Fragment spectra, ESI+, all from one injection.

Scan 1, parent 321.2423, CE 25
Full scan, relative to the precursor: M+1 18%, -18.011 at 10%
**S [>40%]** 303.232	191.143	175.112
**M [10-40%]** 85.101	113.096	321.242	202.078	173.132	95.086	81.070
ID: The ion is C20H33O3+. It comes off at 24.7 min.
Assigned peaks: m/z 321.242 C20H33O3+ precursor | m/z 303.232 C20H31O2+ (loss of H2O) | m/z 191.143 C13H19O+ (loss of C7H14O2) | m/z 175.112 C12H15O+ (loss of C8H18O2) | m/z 173.132 C13H17+ (loss of C7H16O3) | m/z 113.096 C7H13O+ | m/z 95.086 C7H11+ | m/z 85.101 C6H13+ | m/z 81.070 C6H9+

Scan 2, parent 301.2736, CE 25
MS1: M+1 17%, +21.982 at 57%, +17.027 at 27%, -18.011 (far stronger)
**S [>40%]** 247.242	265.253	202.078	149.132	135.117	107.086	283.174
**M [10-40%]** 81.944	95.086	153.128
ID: The ion is C18H37O3+. It comes off at 24.9 min.
Candidates for C18H36O3 [M+H]+, with the chance of each: 18-hydroxyoctadecanoic acid, O=C(O)CCCCCCCCCCCCCCCCCO (0.13) | 16-hydroxy stearic acid, CCC(O)CCCCCCCCCCCCCCC(=O)O (0.04) | none of these (0.83)
Assigned peaks: m/z 265.253 C18H33O+ (loss of 2 H2O) | m/z 247.242 C18H31+ (loss of 3 H2O) | m/z 153.128 C10H17O+ (loss of C8H20O2) | m/z 149.132 C11H17+ (loss of C7H20O3) | m/z 135.117 C10H15+ (loss of C8H22O3) | m/z 107.086 C8H11+ (loss of C10H26O3) | m/z 95.086 C7H11+

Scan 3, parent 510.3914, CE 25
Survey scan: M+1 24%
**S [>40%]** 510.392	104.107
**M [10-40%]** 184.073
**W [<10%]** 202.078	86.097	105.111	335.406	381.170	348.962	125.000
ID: LPC O-18:0, C26H56NO6P, [M+H]+ (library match). It comes off at 25.4 min.
Assigned peaks: m/z 510.392 C26H57NO6P+ precursor | m/z 184.073 C5H15NO4P+ | m/z 125.000 C2H6O4P+ | m/z 104.107 C5H14NO+ | m/z 86.097 C5H12N+

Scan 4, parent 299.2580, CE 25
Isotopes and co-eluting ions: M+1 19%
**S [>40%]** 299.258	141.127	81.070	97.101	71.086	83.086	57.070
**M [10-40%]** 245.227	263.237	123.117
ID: The ion is C18H35O3+. Class: Fatty Acyls. It comes off at 25.5 min.
Assigned peaks: m/z 299.258 C18H35O3+ precursor | m/z 263.237 C18H31O+ (loss of 2 H2O) | m/z 245.227 C18H29+ (loss of 3 H2O) | m/z 141.127 C9H17O+ (loss of C9H18O2) | m/z 123.117 C9H15+ (loss of C9H20O3) | m/z 97.101 C7H13+ | m/z 83.086 C6H11+ | m/z 81.070 C6H9+ | m/z 71.086 C5H11+ | m/z 57.070 C4H9+

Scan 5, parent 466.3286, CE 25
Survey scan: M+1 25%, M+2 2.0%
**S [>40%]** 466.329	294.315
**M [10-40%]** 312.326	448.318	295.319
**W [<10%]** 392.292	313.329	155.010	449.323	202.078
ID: C23H49NO6P+; most likely C23H48NO6P as [M+H]+. No structure assigned. It comes off at 25.4 min.
Candidates for C23H48NO6P [M+H]+, with the chance of each: CCCCCCCCC=CCCCCCCCCNCCOP(=O)(O)OCC(O)CO (in silico) (0.09) | none of these (0.91)
Assigned peaks: m/z 466.329 C23H49NO6P+ precursor | m/z 448.318 C23H47NO5P+ (loss of H2O) | m/z 392.292 C20H43NO4P+ (loss of C3H6O2) | m/z 312.326 C20H42NO+ (loss of C3H7O5P) | m/z 294.315 C20H40N+ (loss of C3H9O6P) | m/z 155.010 C3H8O5P+

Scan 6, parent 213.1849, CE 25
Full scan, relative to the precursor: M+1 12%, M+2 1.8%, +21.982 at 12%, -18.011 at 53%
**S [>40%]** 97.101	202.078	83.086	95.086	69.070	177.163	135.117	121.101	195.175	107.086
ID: The ion is C13H25O2+. It comes off at 24.9 min.
Candidates, with the chance of each: 13-Hydroxytridecanoic acid, O=C(O)CCCCCCCCCCCCO as [M+H-H2O]+ (0.04) | delta-Tridecalactone, CCCCCCCCC1CCCC(=O)O1 as [M+H]+ (0.04) | 8-hydroxytridecanoic acid, CCCCCC(O)CCCCCCC(=O)O as [M+H-H2O]+ (0.03) | none of these (0.89)
Assigned peaks: m/z 195.175 C13H23O+ (loss of H2O) | m/z 177.163 C13H21+ (loss of 2 H2O) | m/z 135.117 C10H15+ (loss of C3H10O2) | m/z 107.086 C8H11+ (loss of C5H14O2) | m/z 97.101 C7H13+ (loss of C6H12O2) | m/z 95.086 C7H11+ (loss of C6H14O2) | m/z 83.086 C6H11+ (loss of C7H14O2) | m/z 69.070 C5H9+ (loss of C8H16O2)

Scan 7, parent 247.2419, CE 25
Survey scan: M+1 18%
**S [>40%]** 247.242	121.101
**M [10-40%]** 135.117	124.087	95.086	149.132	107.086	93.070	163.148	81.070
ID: The ion is C18H31+. It comes off at 24.9 min.
Assigned peaks: m/z 247.242 C18H31+ precursor | m/z 163.148 C12H19+ (loss of C6H12) | m/z 149.132 C11H17+ (loss of C7H14) | m/z 135.117 C10H15+ (loss of C8H16) | m/z 121.101 C9H13+ (loss of C9H18) | m/z 107.086 C8H11+ (loss of C10H20) | m/z 95.086 C7H11+ (loss of C11H20) | m/z 93.070 C7H9+ (loss of C11H22) | m/z 81.070 C6H9+ (loss of C12H22)

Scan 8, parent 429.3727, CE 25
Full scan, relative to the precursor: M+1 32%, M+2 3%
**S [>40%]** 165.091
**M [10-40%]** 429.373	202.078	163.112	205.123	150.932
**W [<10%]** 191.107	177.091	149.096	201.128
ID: The ion is C29H49O2+. It comes off at 34.0 min.
Assigned peaks: m/z 429.373 C29H49O2+ precursor | m/z 205.123 C13H17O2+ | m/z 201.128 C14H17O+ | m/z 191.107 C12H15O2+ | m/z 177.091 C11H13O2+ | m/z 165.091 C10H13O2+ | m/z 163.112 C11H15O+ | m/z 149.096 C10H13O+

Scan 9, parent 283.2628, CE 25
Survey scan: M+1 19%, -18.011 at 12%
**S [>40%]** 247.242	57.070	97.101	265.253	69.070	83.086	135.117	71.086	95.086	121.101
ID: The ion is C18H35O2+. It comes off at 24.8 min.
Assigned peaks: m/z 265.253 C18H33O+ (loss of H2O) | m/z 247.242 C18H31+ (loss of 2 H2O) | m/z 135.117 C10H15+ (loss of C8H20O2) | m/z 121.101 C9H13+ (loss of C9H22O2) | m/z 97.101 C7H13+ (loss of C11H22O2) | m/z 95.086 C7H11+ (loss of C11H24O2) | m/z 83.086 C6H11+ | m/z 71.086 C5H11+ | m/z 69.070 C5H9+ | m/z 57.070 C4H9+

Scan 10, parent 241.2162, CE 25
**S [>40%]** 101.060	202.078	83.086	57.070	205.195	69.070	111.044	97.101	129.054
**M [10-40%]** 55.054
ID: C15H29O2+; most likely C15H28O2 as [M+H]+. No structure assigned. It comes off at 24.8 min.
Candidates for C15H28O2 [M+H]+, with the chance of each: Cyclopentadecanolide, O=C1CCCCCCCCCCCCCCO1 (0.39) | 14-methyl-oxacyclopentadecan-2-one, CC1CCCCCCCCCCCC(=O)OC1 (0.03) | none of these (0.58)
Assigned peaks: m/z 205.195 C15H25+ (loss of 2 H2O) | m/z 101.060 C5H9O2+ (loss of C10H20) | m/z 97.101 C7H13+ (loss of C8H16O2) | m/z 83.086 C6H11+ (loss of C9H18O2) | m/z 69.070 C5H9+ (loss of C10H20O2) | m/z 57.070 C4H9+ (loss of C11H20O2) | m/z 55.054 C4H7+ (loss of C11H22O2)

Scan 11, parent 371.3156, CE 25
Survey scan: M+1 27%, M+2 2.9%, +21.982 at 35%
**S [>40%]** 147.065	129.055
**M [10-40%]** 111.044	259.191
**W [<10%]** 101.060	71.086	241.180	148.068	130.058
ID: C22H43O4+; most likely C22H42O4 as [M+H]+. No structure assigned. Class: Fatty Acyls. It comes off at 34.3 min.
Candidates for C22H42O4 [M+H]+, with the chance of each: Di(2-ethylhexyl) adipate, CCCCC(CC)COC(=O)CCCCC(=O)OCC(CC)CCCC (0.30) | bis(2,2,4-trimethylpentyl) hexanedioate, CC(C)CC(C)(C)COC(=O)CCCCC(=O)OCC(C)(C)CC(C)C (0.05) | Dioctyl adipate, CCCCCCCCOC(=O)CCCCC(=O)OCCCCCCCC (0.04) | none of these (0.61)
Assigned peaks: m/z 259.191 C14H27O4+ (loss of C8H16) | m/z 241.180 C14H25O3+ (loss of C8H18O) | m/z 147.065 C6H11O4+ | m/z 129.055 C6H9O3+ | m/z 111.044 C6H7O2+ | m/z 101.060 C5H9O2+ | m/z 71.086 C5H11+

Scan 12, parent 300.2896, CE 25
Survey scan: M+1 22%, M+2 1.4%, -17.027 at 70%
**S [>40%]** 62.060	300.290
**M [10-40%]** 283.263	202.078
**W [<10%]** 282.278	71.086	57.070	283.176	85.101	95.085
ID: Level 2: Palmitoylethanolamide | C18H37NO2 | [M+H]+ | CCCCCCCCCCCCCCCC(=O)NCCO The spectrum does not place double bonds or branches. Compound class: Carboximidic acids and derivatives. It comes off at 26.2 min.
Assigned peaks: m/z 300.290 C18H38NO2+ precursor | m/z 283.263 C18H35O2+ (loss of NH3) | m/z 282.278 C18H36NO+ (loss of H2O) | m/z 95.085 C7H11+ | m/z 85.101 C6H13+ | m/z 71.086 C5H11+ | m/z 62.060 C2H8NO+ | m/z 57.070 C4H9+

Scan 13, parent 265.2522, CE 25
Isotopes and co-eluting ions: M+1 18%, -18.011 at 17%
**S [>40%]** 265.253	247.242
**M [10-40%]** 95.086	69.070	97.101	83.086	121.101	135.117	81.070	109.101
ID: The ion is C18H33O+. Class: Fatty Acyls. It comes off at 24.9 min.
Assigned peaks: m/z 265.253 C18H33O+ precursor | m/z 247.242 C18H31+ (loss of H2O) | m/z 135.117 C10H15+ (loss of C8H18O) | m/z 121.101 C9H13+ (loss of C9H20O) | m/z 109.101 C8H13+ (loss of C10H20O) | m/z 97.101 C7H13+ (loss of C11H20O) | m/z 95.086 C7H11+ (loss of C11H22O) | m/z 83.086 C6H11+ (loss of C12H22O) | m/z 81.070 C6H9+ (loss of C12H24O) | m/z 69.070 C5H9+ (loss of C13H24O)

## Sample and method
Sample origin: Homo sapiens
Acquired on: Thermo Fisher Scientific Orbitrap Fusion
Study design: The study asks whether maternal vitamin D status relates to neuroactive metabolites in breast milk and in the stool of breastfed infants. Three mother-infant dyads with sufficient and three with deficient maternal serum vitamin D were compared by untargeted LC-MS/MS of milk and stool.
This injection: clinical group: maternal vitamin D sufficient (25-D >45 ng/mL); material: infant stool; extract: methanol; sample source: Infant Stool MS Ionization; vitamin d status: High
Dataset: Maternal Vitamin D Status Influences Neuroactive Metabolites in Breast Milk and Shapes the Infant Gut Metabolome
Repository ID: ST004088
